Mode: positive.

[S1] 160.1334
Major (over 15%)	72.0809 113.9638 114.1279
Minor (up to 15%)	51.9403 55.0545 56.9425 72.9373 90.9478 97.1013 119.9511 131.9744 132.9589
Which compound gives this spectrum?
Fragment formulas: 114.1279 C7H16N+, 72.0809 C4H10N+, 55.0545 C4H7+. The ion is C8H18NO2+. Class: Carboxylic acids and derivatives. Retention time: 4.6 min. Collision energy 40.

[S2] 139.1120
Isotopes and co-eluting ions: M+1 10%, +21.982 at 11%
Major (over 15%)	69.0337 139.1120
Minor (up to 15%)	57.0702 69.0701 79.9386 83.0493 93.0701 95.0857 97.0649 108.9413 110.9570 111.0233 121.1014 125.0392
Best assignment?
The precursor loses H2O (water) to 121.1014. Level 2: Isophorone | C9H14O | [M+H]+ | CC1=CC(=O)CC(C)(C)C1. Class: Organooxygen compounds. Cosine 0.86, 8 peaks. Retention time: 6.2 min. Collision energy 40.

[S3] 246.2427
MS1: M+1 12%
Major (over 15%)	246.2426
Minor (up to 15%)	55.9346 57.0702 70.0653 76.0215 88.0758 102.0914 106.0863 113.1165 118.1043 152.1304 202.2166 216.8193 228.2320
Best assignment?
Peaks explained: 228.2320 C14H30NO+, 57.0702 C4H9+. The ion is C14H32NO2+. Retention time: 6.8 min. Collision energy 40.

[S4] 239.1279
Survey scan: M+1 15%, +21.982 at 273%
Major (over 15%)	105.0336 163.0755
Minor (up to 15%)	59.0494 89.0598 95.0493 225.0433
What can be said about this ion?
Main product ions: 163.0755 C10H11O2+, 105.0336 C7H5O+, 95.0493 C6H7O+, 89.0598 C4H9O2+, 59.0494 C3H7O+. Ion C13H19O4+, likely [M+H]+ of C13H18O4; structure open. Retention time: 6.8 min. Collision energy 40.
Possible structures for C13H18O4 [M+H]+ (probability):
2-[2-(2-methoxyethoxy)ethoxy]-1-phenylethanone, COCCOCCOCC(=O)c1ccccc1, p=14%
1-(2-hydroxypropoxy)propan-2-yl benzoate, CC(O)COCC(C)OC(=O)c1ccccc1, p=9%
none of these, p=77%

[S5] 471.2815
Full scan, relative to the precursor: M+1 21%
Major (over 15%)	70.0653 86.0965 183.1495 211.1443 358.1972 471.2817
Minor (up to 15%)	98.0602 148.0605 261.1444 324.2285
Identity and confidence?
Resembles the [M+H]+ spectrum of diprotin A (CCC(C)C(N)C(=O)N1CCCC1C(=O)NC(C(=O)O)C(C)CC, m/z 342.2387); the precursor differs by +C5H7NO3. That gives C22H38N4O7 ([M+H]+). Reads as a glutamyl residue added. The scaffold is a hypothesis. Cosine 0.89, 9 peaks. Retention time: 4.8 min. Collision energy 40.

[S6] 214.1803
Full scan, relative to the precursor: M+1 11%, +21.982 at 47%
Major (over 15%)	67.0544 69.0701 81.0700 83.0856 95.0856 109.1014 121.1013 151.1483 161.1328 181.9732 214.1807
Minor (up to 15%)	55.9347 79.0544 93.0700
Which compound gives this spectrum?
Peaks explained: 151.1483 C11H19+, 109.1014 C8H13+, 95.0856 C7H11+, 83.0856 C6H11+, 81.0700 C6H9+, 69.0701 C5H9+. The ion is C12H24NO2+. Retention time: 6.4 min. Collision energy 40.

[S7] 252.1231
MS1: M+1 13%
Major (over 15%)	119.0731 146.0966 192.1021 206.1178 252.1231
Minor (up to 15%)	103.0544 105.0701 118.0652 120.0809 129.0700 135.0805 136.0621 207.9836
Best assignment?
Peaks explained: 206.1178 C12H16NO2+, 192.1021 C11H14NO2+, 146.0966 C10H12N+. Ion C13H18NO4+, likely [M+H]+ of C13H17NO4; structure open. Class: Carboxylic acids and derivatives. Retention time: 4.1 min. Collision energy 40.
Possible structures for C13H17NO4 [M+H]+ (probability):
COC(=O)C(C)NC(Cc1ccccc1)C(=O)O (in silico), p=10%
1-methyl hydrogen 3-phenyl-2(s),2'(s)-iminodipropionate, COC(=O)C(Cc1ccccc1)NC(C)C(=O)O, p=8%
CC(CC(=O)O)NC(Cc1ccccc1)C(=O)O (in silico), p=4%
none of these, p=78%

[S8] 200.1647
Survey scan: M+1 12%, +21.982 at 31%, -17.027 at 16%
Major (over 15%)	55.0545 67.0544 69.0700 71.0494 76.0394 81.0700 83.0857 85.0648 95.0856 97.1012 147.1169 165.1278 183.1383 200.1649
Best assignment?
The ion is C11H22NO2+. Retention time: 6.2 min. Collision energy 40.

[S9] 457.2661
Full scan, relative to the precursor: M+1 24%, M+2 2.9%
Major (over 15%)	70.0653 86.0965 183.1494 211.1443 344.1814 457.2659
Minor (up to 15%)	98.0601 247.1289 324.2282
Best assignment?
Fragment formulas: 344.1814 C15H26N3O6+, 247.1289 C10H19N2O5+, 211.1443 C11H19N2O2+, 183.1494 C10H19N2O+, 86.0965 C5H12N+, 70.0653 C4H8N+. Ion C21H37N4O7+, likely [M+H]+ of C21H36N4O7; structure open. Retention time: 4.4 min. Collision energy 40.

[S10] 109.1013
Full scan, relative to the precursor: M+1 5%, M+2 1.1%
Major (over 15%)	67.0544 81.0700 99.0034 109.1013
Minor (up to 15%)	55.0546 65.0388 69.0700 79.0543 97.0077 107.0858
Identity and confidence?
Peaks explained: 81.0700 C6H9+, 79.0543 C6H7+, 67.0544 C5H7+. The ion is C8H13+. Retention time: 5.5 min. Collision energy 40.

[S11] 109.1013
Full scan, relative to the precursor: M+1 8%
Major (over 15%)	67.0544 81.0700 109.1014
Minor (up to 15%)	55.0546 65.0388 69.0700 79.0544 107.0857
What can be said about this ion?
Fragment formulas: 81.0700 C6H9+, 67.0544 C5H7+, 55.0546 C4H7+. The ion is C8H13+. Retention time: 5.4 min. Collision energy 40.

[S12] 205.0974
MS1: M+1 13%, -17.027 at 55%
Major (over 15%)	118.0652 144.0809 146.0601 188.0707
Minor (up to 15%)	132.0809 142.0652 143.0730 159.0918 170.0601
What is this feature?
The precursor loses H3N (ammonia) to 188.0707. Tryptophan, C11H12N2O2, [M+H]+, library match (level 2). SMILES NC(Cc1c[nH]c2ccccc12)C(=O)O Ambiguous: O=C(O)CNCc1c[nH]c2ccccc12 fits too. Retention time: 3.2 min. Collision energy 40.

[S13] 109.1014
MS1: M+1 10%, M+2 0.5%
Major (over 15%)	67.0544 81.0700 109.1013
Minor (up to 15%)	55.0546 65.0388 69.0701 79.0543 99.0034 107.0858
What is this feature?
Fragments: 81.0700 C6H9+, 79.0543 C6H7+, 69.0701 C5H9+, 67.0544 C5H7+, 55.0546 C4H7+. The ion is C8H13+. Retention time: 5.5 min. Collision energy 40.

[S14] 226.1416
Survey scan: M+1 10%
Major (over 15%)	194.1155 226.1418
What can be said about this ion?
Not annotated. Retention time: 4.8 min. Collision energy 40.

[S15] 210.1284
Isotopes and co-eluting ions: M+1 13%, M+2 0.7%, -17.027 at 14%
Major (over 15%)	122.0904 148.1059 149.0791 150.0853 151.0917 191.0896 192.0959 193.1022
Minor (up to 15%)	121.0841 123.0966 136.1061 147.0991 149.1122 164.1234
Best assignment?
Unknown. Retention time: 3.2 min. Collision energy 40.

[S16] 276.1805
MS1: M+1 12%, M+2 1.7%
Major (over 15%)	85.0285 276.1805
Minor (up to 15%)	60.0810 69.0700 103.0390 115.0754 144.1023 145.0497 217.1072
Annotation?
Fragments: 85.0285 C4H5O2+, 69.0700 C5H9+, 60.0810 C3H10N+. acylcarnitine; CAR 6:0;O; C13H25NO5; [M+H]+. Retention time: 3.4 min. Collision energy 40.

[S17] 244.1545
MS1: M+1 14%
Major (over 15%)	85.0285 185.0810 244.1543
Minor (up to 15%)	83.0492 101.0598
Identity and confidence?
CAR 5:1, C12H22NO4, [M]+ (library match). Compound class: acylcarnitine. Retention time: 3.4 min. Collision energy 40.

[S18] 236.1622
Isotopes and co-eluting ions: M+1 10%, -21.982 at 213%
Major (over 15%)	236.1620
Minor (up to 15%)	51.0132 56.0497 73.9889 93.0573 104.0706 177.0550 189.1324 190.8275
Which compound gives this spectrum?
The ion is C12H23NNaO2+. This ion alone may not settle the call. Retention time: 6.4 min. Collision energy 40.

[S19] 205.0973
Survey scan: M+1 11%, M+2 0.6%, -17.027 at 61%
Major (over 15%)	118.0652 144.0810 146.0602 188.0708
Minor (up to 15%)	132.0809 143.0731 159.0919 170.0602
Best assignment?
C11H12N2O2, seen as [M+H]+. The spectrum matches Tryptophan, NC(Cc1c[nH]c2ccccc12)C(=O)O (MSI level 2). Could also be O=C(O)CNCc1c[nH]c2ccccc12. Retention time: 3.3 min. Collision energy 40.

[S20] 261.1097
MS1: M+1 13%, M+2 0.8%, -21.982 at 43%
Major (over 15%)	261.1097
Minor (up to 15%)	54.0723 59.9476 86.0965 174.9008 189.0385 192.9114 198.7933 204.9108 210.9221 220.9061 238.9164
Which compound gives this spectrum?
Not annotated. Retention time: 6.8 min. Collision energy 40.

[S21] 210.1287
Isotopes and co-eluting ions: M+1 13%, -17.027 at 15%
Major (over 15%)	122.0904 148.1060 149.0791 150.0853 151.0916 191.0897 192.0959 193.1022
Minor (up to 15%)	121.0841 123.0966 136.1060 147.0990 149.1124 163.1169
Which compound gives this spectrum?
No confident match or formula. Retention time: 3.2 min. Collision energy 40.

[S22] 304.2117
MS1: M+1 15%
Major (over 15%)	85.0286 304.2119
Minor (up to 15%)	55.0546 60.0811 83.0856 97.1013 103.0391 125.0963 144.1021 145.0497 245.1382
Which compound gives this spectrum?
Main product ions: 245.1382 C12H21O5+, 145.0497 C6H9O4+, 144.1021 C7H14NO2+, 125.0963 C8H13O+, 85.0286 C4H5O2+, 60.0811 C3H10N+. Level 3: CAR 8:0;O | C15H29NO5 | [M+H]+. Retention time: 4.9 min. Collision energy 40.

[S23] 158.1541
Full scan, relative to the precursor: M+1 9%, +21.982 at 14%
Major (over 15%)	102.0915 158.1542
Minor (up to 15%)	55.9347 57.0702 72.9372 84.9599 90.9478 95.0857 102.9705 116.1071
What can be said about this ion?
Fragment formulas: 102.0915 C5H12NO+, 95.0857 C7H11+, 57.0702 C4H9+. Ion C9H20NO+, likely [M+H]+ of C9H19NO; structure open. Retention time: 7.2 min. Collision energy 40.

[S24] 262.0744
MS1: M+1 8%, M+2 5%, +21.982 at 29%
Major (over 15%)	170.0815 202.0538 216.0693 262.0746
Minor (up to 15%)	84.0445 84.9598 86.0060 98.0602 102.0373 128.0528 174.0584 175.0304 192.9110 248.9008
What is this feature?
Fragment formulas: 216.0693 C9H14NO3S+, 170.0815 C8H12NO3+. Best ion formula, uncertain: C10H16NO5S+. Retention time: 5.0 min. Collision energy 40.

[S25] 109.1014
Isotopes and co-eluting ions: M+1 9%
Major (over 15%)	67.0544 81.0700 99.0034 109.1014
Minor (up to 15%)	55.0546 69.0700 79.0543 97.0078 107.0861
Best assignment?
Main product ions: 81.0700 C6H9+, 69.0700 C5H9+, 67.0544 C5H7+, 55.0546 C4H7+. The ion is C8H13+. Retention time: 4.8 min. Collision energy 40.

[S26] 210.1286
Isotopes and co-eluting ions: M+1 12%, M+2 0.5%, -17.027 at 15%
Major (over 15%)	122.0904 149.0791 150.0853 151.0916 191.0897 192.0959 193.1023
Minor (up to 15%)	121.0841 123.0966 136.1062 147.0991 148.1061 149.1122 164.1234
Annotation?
Unassigned. Retention time: 3.3 min. Collision energy 40.

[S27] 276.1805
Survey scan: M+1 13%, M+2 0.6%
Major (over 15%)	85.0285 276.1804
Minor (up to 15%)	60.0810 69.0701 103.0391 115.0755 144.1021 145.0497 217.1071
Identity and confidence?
Fragment formulas: 217.1071 C10H17O5+, 145.0497 C6H9O4+, 85.0285 C4H5O2+, 69.0701 C5H9+. acylcarnitine; CAR 6:0;O; C13H25NO5; [M+H]+. Retention time: 3.1 min. Collision energy 40.

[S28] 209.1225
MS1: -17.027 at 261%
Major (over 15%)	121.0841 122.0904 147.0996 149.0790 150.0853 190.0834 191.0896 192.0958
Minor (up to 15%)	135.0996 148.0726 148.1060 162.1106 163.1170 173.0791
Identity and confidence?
No annotation. Retention time: 3.3 min. Collision energy 40.

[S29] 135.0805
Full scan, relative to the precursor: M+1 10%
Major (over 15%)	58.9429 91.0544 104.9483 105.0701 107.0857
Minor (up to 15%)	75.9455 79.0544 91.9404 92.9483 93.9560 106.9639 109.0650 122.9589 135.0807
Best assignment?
Fragment formulas: 107.0857 C8H11+, 91.0544 C7H7+. The ion is C9H11O+. Class: Benzene and substituted derivatives. Retention time: 6.8 min. Collision energy 40.
Possible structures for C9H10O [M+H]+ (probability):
2,4-Dimethylbenzaldehyde, Cc1ccc(C=O)c(C)c1, p=8%
3,4-Dimethylbenzaldehyde, Cc1ccc(C=O)cc1C, p=8%
3,5-Dimethylbenzaldehyde, Cc1cc(C)cc(C=O)c1, p=5%
none of these, p=79%

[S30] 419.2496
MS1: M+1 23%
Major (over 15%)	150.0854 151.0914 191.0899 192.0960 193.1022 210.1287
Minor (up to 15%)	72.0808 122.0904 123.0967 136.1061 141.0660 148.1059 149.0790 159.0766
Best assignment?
Unassigned. Retention time: 3.2 min. Collision energy 40.

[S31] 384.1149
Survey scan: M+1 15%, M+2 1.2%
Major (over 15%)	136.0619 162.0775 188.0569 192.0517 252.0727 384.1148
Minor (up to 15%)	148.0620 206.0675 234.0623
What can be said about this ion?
Fragments: 188.0569 C8H6N5O+, 162.0775 C7H8N5+, 136.0619 C5H6N5+. Level 2: S-N6-succinyladenosine | C14H17N5O8 | [M+H]+ | OC1C(CO)OC(n2cnc3c(NC(CC(=O)O)C(=O)O)ncnc32)C1O. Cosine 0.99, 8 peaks. Retention time: 3.2 min. Collision energy 40.

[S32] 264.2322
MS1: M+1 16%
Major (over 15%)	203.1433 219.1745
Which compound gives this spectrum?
The ion is C17H30NO+. Class: Benzene and substituted derivatives. Retention time: 6.4 min. Collision energy 40.

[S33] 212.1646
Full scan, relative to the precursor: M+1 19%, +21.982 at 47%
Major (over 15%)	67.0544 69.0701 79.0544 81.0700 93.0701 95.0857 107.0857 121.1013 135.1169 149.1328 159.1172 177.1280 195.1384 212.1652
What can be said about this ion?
Assigned ions: 195.1384 C12H19O2+, 159.1172 C12H15+, 149.1328 C11H17+, 93.0701 C7H9+, 81.0700 C6H9+, 67.0544 C5H7+. The ion is C12H22NO2+. Retention time: 6.4 min. Collision energy 40.

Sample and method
Organism: Mus musculus
Instrument: Thermo Q Exactive HF hybrid Orbitrap
Time: 2 days
Genotype: wild type
Method: positive mode, BEH C18
Material: brown adipose tissue
Treatment: cold exposure 4 C
Data set: Paracrine stimulation of brown adipose tissue vascularization by adipocyte O-GlcNAc signaling
Accession: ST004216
